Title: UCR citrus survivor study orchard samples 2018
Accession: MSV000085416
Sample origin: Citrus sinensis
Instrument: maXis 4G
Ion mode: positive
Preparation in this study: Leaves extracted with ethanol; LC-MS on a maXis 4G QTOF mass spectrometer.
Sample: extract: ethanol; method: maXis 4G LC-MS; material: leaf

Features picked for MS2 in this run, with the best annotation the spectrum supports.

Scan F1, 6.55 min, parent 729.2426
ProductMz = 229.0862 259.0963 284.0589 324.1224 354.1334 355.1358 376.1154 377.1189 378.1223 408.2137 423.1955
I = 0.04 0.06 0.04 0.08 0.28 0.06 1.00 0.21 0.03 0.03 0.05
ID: Ion formula C40H38N2NaO10+; adduct and structure open.
Peak formulas, by exact mass: 376.1154 C20H19NNaO5+ | 354.1334 C20H20NO5+ | 259.0963 C15H15O4+ | 229.0862 C14H13O3+

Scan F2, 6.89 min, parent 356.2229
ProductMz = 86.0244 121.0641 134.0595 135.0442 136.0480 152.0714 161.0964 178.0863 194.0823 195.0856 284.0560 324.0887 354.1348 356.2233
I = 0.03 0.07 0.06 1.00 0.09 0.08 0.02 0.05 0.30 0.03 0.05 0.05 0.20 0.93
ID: Ion formula C22H30NO3+; adduct and structure open.
Peak formulas, by exact mass: 356.2233 C22H30NO3+ (precursor) | 194.0823 C10H12NO3+ | 178.0863 C10H12NO2+ | 152.0714 C8H10NO2+ | 135.0442 C8H7O2+ | 134.0595 C8H8NO+ | 121.0641 C8H9O+

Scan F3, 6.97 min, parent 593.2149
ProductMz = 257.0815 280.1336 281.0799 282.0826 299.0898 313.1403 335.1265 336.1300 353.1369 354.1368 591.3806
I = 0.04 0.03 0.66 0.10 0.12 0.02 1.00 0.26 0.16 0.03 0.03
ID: Likely formula C34H34O8 ([M+Na]+, ion C34H34NaO8+). Class: Coumarins and derivatives.
Peak formulas, by exact mass: 353.1369 C19H22NaO5+ | 335.1265 C19H20NaO4+ | 299.0898 C15H16NaO5+ | 281.0799 C15H14NaO4+

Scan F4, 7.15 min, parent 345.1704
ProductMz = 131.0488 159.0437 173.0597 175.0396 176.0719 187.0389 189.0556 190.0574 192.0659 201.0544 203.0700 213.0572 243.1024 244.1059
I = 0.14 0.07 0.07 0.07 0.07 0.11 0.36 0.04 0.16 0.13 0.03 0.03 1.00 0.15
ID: Likely formula C20H24O5 ([M+H]+, ion C20H25O5+). Class: Coumarins and derivatives.
Structure candidates for C20H24O5 [M+H]+, most likely first: C=C(C)C(COC(=O)CC(C)C)c1c(OC)ccc2ccc(=O)oc12 7% | COc1ccc2ccc(=O)oc2c1CC=C(C)COC(=O)CC(C)C 5% | none of these 88%
Peak formulas, by exact mass: 243.1024 C15H15O3+ | 201.0544 C12H9O3+ | 189.0556 C11H9O3+ | 187.0389 C11H7O3+ | 175.0396 C10H7O3+ | 173.0597 C11H9O2+ | 159.0437 C10H7O2+ | 131.0488 C9H7O+

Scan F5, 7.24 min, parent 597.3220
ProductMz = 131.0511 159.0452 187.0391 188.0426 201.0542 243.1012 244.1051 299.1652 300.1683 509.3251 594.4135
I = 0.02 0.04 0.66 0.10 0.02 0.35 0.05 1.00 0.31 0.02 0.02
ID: Ion formula C38H45O6+; adduct and structure open.
Peak formulas, by exact mass: 299.1652 C19H23O3+ | 243.1012 C15H15O3+ | 187.0391 C11H7O3+

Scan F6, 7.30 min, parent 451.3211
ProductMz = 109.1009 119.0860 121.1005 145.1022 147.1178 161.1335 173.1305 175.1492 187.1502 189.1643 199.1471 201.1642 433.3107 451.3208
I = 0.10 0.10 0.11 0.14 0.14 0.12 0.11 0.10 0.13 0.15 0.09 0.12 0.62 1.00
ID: Ion formula C30H43O3+; adduct and structure open.
Peak formulas, by exact mass: 451.3208 C30H43O3+ (precursor) | 433.3107 C30H41O2+ | 201.1642 C15H21+ | 189.1643 C14H21+ | 175.1492 C13H19+ | 161.1335 C12H17+ | 147.1178 C11H15+ | 145.1022 C11H13+ | 121.1005 C9H13+ | 119.0860 C9H11+ | 109.1009 C8H13+

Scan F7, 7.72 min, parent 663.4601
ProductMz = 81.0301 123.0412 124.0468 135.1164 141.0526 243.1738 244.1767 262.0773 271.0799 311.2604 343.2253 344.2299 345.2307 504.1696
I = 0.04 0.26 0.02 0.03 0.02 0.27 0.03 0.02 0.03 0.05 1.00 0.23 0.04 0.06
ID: Ion formula C40H64NaO6+; adduct and structure open.
Peak formulas, by exact mass: 343.2253 C20H32NaO3+ | 243.1738 C17H23O+ | 123.0412 C5H8NaO2+

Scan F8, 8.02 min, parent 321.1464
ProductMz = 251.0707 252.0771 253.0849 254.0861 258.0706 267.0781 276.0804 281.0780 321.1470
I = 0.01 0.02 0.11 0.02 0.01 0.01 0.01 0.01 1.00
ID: Likely formula C19H22O3 ([M+Na]+, ion C19H22NaO3+). Class: Coumarins and derivatives. This ion alone may not settle the call.
Peak formulas, by exact mass: 321.1470 C19H22NaO3+ (precursor) | 253.0849 C14H14NaO3+

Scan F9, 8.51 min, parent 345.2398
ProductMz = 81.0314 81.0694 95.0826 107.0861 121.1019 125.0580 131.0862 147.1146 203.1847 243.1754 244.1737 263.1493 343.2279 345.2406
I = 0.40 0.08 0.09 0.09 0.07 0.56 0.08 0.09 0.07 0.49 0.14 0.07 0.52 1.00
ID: Ion formula C20H34NaO3+; adduct and structure open.
Structure candidates for C20H34O3 [M+Na]+, most likely first: CC(C)CC(=O)OC1CC(C)(C)C2CCC3(C)CC12CCC3O 6% | CC(C)CC(=O)OC1CC2(C)OC(C)(C)C1CC1C(C)CCC12 6% | CC1=CCC2(C)CCC(O)(C(C)C)C2C(OC(=O)CC(C)C)C1 4% | none of these 84%
Peak formulas, by exact mass: 345.2406 C20H34NaO3+ (precursor) | 243.1754 C17H23O+ | 131.0862 C10H11+ | 125.0580 C5H10NaO2+ | 121.1019 C9H13+ | 107.0861 C8H11+ | 81.0694 C6H9+ | 81.0314 C3H6NaO+

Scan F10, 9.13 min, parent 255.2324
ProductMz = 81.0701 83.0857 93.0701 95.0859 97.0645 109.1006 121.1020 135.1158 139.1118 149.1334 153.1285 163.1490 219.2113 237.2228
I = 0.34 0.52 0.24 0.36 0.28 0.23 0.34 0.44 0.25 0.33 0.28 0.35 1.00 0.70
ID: Ion formula C16H31O2+; adduct and structure open. Class: Fatty Acyls.
Peak formulas, by exact mass: 219.2113 C16H27+ | 153.1285 C10H17O+ | 139.1118 C9H15O+ | 121.1020 C9H13+ | 109.1006 C8H13+ | 97.0645 C6H9O+ | 95.0859 C7H11+ | 93.0701 C7H9+ | 83.0857 C6H11+ | 81.0701 C6H9+

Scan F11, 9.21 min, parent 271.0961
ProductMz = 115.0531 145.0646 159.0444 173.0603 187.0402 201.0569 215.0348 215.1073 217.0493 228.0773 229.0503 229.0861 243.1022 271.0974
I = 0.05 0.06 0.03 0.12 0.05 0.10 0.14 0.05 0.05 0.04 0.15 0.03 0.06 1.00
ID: Likely formula C16H14O4 ([M+H]+, ion C16H15O4+). Class: Coumarins and derivatives.
Peak formulas, by exact mass: 271.0974 C16H15O4+ (precursor) | 243.1022 C15H15O3+ | 229.0861 C14H13O3+ | 229.0503 C13H9O4+ | 217.0493 C12H9O4+ | 215.1073 C14H15O2+ | 215.0348 C12H7O4+ | 187.0402 C11H7O3+ | 173.0603 C11H9O2+ | 159.0444 C10H7O2+ | 145.0646 C10H9O+

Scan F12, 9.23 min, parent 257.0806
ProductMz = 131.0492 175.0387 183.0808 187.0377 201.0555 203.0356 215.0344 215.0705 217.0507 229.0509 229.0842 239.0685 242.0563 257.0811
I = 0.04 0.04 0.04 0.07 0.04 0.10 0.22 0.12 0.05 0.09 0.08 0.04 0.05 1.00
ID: Ion formula C15H13O4+; adduct and structure open.
Peak formulas, by exact mass: 257.0811 C15H13O4+ (precursor) | 217.0507 C12H9O4+ | 215.0705 C13H11O3+ | 215.0344 C12H7O4+ | 201.0555 C12H9O3+ | 183.0808 C13H11O+ | 175.0387 C10H7O3+ | 131.0492 C9H7O+

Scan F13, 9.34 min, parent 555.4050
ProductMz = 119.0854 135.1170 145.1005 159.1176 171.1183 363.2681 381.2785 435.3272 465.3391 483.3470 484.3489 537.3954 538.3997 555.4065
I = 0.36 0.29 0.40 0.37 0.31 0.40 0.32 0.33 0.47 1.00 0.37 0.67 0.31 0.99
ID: Ion formula C35H55O5+; adduct and structure open.
Peak formulas, by exact mass: 555.4065 C35H55O5+ (precursor) | 537.3954 C35H53O4+ | 483.3470 C31H47O4+ | 435.3272 C30H43O2+ | 381.2785 C26H37O2+ | 363.2681 C26H35O+ | 159.1176 C12H15+ | 145.1005 C11H13+ | 135.1170 C10H15+ | 119.0854 C9H11+

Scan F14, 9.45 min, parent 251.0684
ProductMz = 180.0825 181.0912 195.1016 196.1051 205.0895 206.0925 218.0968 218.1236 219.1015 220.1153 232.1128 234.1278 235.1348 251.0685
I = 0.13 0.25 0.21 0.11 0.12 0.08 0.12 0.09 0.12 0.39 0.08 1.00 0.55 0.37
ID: No annotation.

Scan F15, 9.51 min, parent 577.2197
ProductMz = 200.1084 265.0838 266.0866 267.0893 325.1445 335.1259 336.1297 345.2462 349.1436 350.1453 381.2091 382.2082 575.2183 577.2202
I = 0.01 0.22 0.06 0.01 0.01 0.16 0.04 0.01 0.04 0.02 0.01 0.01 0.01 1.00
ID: Likely formula C34H34O7 ([M+Na]+, ion C34H34NaO7+). Class: Coumarins and derivatives.
Structure candidates for C34H34O7 [M+Na]+, most likely first: C=CC(C)(C)c1c2c3c(c4ccc(=O)oc14)OC(C)(C=Cc1c(OC)ccc4ccc(=O)oc14)CC3CC(C)(C)O2 12% | C=CC(C)(C)c1c2c3c(c4ccc(=O)oc14)OC(C)(C=Cc1cc4ccc(=O)oc4cc1OC)CC3CC(C)(C)O2 (in silico) 7% | none of these 81%
Peak formulas, by exact mass: 577.2202 C34H34NaO7+ (precursor) | 349.1436 C22H21O4+ | 335.1259 C19H20NaO4+ | 265.0838 C15H14NaO3+

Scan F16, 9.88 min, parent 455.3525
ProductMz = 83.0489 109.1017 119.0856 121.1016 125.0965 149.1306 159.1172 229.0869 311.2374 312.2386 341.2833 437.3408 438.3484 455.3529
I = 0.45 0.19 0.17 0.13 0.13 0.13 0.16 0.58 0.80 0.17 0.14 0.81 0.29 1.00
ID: Ion formula C30H47O3+; adduct and structure open.
Peak formulas, by exact mass: 455.3529 C30H47O3+ (precursor) | 438.3484 C30H46O2+• | 437.3408 C30H45O2+ | 341.2833 C24H37O+ | 311.2374 C22H31O+ | 229.0869 C14H13O3+ | 159.1172 C12H15+ | 125.0965 C8H13O+ | 121.1016 C9H13+ | 119.0856 C9H11+ | 109.1017 C8H13+ | 83.0489 C5H7O+

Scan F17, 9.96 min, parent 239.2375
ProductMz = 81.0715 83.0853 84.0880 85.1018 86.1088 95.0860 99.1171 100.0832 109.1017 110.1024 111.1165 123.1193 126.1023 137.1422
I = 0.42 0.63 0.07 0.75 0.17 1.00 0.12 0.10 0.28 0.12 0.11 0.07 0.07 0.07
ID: Ion formula C16H31O+; adduct and structure open. Class: Fatty Acyls.
Peak formulas, by exact mass: 111.1165 C8H15+ | 109.1017 C8H13+ | 99.1171 C7H15+ | 95.0860 C7H11+ | 85.1018 C6H13+ | 83.0853 C6H11+

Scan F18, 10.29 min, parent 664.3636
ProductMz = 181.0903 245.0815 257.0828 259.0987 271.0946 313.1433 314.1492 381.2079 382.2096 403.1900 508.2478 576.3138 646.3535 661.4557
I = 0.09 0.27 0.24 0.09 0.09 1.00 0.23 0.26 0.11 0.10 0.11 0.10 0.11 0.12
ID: Level 4: C35H46FN7O5 | [M+H]+.
Peak formulas, by exact mass: 646.3535 C35H45FN7O4+

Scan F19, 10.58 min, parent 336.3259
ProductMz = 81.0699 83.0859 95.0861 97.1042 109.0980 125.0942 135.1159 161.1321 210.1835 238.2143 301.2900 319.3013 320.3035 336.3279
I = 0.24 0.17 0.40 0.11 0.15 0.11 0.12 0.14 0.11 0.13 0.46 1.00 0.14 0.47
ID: Ion formula C22H42NO+; adduct and structure open.
Peak formulas, by exact mass: 336.3279 C22H42NO+ (precursor) | 319.3013 C22H39O+ | 301.2900 C22H37+ | 161.1321 C12H17+ | 95.0861 C7H11+ | 83.0859 C6H11+ | 81.0699 C6H9+

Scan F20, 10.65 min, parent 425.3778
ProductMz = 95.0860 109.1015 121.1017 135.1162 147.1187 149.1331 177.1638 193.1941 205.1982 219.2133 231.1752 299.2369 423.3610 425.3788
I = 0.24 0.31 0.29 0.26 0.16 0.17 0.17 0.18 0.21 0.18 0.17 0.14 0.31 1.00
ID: Ion formula C30H49O+; adduct and structure open. Class: Prenol lipids.
Peak formulas, by exact mass: 425.3788 C30H49O+ (precursor) | 299.2369 C21H31O+ | 231.1752 C16H23O+ | 177.1638 C13H21+ | 149.1331 C11H17+ | 135.1162 C10H15+ | 121.1017 C9H13+ | 109.1015 C8H13+ | 95.0860 C7H11+

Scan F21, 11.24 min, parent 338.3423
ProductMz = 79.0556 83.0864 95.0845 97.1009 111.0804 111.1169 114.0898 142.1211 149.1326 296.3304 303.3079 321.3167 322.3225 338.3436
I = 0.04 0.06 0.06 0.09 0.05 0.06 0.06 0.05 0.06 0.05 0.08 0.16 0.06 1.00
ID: Likely formula C22H43NO ([M+H]+, ion C22H44NO+).
Peak formulas, by exact mass: 338.3436 C22H44NO+ (precursor) | 321.3167 C22H41O+ | 296.3304 C20H42N+ | 149.1326 C11H17+ | 111.1169 C8H15+ | 111.0804 C7H11O+ | 97.1009 C7H13+ | 83.0864 C6H11+

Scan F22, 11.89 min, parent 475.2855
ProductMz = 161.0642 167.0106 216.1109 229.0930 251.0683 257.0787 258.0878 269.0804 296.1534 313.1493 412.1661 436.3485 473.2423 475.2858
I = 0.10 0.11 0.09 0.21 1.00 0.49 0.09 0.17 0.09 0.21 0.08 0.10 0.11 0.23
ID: Unknown.

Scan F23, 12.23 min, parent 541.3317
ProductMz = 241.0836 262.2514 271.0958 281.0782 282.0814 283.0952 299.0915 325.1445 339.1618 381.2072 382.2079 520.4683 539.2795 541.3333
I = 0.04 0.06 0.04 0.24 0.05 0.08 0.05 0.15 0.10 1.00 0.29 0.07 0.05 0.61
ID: No confident match or formula.

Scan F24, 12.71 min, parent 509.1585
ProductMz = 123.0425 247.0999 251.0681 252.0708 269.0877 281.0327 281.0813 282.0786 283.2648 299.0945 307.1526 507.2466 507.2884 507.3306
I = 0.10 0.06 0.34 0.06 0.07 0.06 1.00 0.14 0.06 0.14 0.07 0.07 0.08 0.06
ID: Not annotated.

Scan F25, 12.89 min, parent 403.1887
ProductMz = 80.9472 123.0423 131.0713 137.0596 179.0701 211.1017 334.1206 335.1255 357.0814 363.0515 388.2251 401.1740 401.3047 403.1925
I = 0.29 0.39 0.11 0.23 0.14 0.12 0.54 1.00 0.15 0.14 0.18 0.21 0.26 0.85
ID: Unassigned.

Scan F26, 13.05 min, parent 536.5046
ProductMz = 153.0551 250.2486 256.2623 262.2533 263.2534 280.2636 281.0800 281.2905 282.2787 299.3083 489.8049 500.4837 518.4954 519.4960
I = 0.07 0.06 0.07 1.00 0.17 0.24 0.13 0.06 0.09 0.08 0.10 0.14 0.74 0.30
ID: Likely formula C34H65NO3 ([M+H]+, ion C34H66NO3+). Class: Sphingolipids.
Peak formulas, by exact mass: 518.4954 C34H64NO2+ | 500.4837 C34H62NO+ | 282.2787 C18H36NO+ | 280.2636 C18H34NO+ | 262.2533 C18H32N+ | 153.0551 C8H9O3+

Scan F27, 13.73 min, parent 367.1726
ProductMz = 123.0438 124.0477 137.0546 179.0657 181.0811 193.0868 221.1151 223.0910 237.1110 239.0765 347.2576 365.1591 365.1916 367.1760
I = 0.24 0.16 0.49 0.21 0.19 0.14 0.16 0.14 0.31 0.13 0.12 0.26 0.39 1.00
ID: No confident match or formula.

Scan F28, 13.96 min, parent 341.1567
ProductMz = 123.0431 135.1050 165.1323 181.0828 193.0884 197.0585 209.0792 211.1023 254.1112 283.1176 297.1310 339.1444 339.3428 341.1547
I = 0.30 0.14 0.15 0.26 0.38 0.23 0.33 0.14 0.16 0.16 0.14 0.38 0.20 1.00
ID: No confident match or formula.

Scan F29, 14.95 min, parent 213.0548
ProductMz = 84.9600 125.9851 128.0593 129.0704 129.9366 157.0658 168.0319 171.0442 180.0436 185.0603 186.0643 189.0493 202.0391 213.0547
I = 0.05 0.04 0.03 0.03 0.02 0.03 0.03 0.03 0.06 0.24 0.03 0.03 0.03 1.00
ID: Ion formula C13H9O3+; adduct and structure open.
Peak formulas, by exact mass: 213.0547 C13H9O3+ (precursor) | 185.0603 C12H9O2+ | 171.0442 C11H7O2+ | 157.0658 C11H9O+ | 129.0704 C10H9+
